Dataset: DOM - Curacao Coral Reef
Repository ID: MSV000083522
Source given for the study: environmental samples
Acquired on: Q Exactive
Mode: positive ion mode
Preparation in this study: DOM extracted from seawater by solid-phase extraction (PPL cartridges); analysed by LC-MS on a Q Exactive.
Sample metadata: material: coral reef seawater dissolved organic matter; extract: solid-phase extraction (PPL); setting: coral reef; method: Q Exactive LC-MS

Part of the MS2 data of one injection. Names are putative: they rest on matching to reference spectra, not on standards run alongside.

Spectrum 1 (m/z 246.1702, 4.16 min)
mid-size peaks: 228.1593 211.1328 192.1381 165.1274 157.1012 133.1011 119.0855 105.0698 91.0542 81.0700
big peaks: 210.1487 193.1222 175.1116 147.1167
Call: Ion formula C12H24NO4+; adduct and structure open. Likely class: Fatty Acyls.

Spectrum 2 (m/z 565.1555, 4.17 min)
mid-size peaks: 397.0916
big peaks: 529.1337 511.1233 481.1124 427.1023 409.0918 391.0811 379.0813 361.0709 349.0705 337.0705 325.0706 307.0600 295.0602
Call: Peaks explained: 511.1233 C26H23O11+, 481.1124 C25H21O10+, 427.1023 C22H19O9+, 337.0705 C19H13O6+, 325.0706 C18H13O6+, 295.0602 C17H11O5+. Isoschaftoside, C26H28O14, [M+H]+, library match (level 2). SMILES O=c1cc(-c2ccc(O)cc2)oc2c(C3OC(CO)C(O)C(O)C3O)c(O)c(C3OCC(O)C(O)C3O)c(O)c12 The isomer Schaftoside (O=c1cc(-c2ccc(O)cc2)oc2c(C3OCC(O)C(O)C3O)c(O)c(C3OC(CO)C(O)C(O)C3O)c(O)c12) fits about as well. Compound class: Phenylpropanoids and polyketides > Flavonoids.

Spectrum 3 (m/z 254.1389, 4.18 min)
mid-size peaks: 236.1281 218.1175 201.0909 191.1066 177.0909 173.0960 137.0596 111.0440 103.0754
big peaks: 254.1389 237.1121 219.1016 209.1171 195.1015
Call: Assigned ions: 237.1121 C13H17O4+, 219.1016 C13H15O3+, 218.1175 C13H16NO2+, 209.1171 C12H17O3+, 195.1015 C11H15O3+, 191.1066 C12H15O2+. Ion formula C13H20NO4+; adduct and structure open.

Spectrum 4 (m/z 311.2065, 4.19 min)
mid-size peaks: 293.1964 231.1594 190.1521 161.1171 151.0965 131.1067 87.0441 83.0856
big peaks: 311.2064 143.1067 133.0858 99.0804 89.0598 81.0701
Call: Peaks explained: 151.0965 C6H15O4+, 143.1067 C8H15O2+, 133.0858 C6H13O3+, 99.0804 C6H11O+, 89.0598 C4H9O2+, 81.0701 C6H9+. C14H31O7+; most likely C14H30O7 as [M+H]+. No structure assigned.

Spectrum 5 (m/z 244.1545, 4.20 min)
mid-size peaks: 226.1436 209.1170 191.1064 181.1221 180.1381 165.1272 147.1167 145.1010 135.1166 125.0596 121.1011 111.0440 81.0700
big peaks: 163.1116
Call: Fragments: 163.1116 C11H15O+, 135.1166 C10H15+. Ion formula C12H22NO4+; adduct and structure open.

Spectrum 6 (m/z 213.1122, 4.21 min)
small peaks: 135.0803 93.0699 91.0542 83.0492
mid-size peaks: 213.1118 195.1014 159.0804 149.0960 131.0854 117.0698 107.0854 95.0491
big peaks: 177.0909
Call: Peaks explained: 195.1014 C11H15O3+, 177.0909 C11H13O2+. Ion formula C11H17O4+; adduct and structure open.

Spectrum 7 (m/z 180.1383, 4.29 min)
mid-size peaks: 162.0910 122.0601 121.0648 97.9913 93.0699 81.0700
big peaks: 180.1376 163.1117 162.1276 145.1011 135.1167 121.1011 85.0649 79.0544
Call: Fragments: 163.1117 C11H15O+, 85.0649 C5H9O+, 79.0544 C6H7+. Ion formula C11H18NO+; adduct and structure open.

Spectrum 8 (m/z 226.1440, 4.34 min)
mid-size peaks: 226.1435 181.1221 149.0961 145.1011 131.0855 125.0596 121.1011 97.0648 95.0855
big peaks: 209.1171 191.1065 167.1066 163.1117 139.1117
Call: Ion formula C12H20NO3+; adduct and structure open.
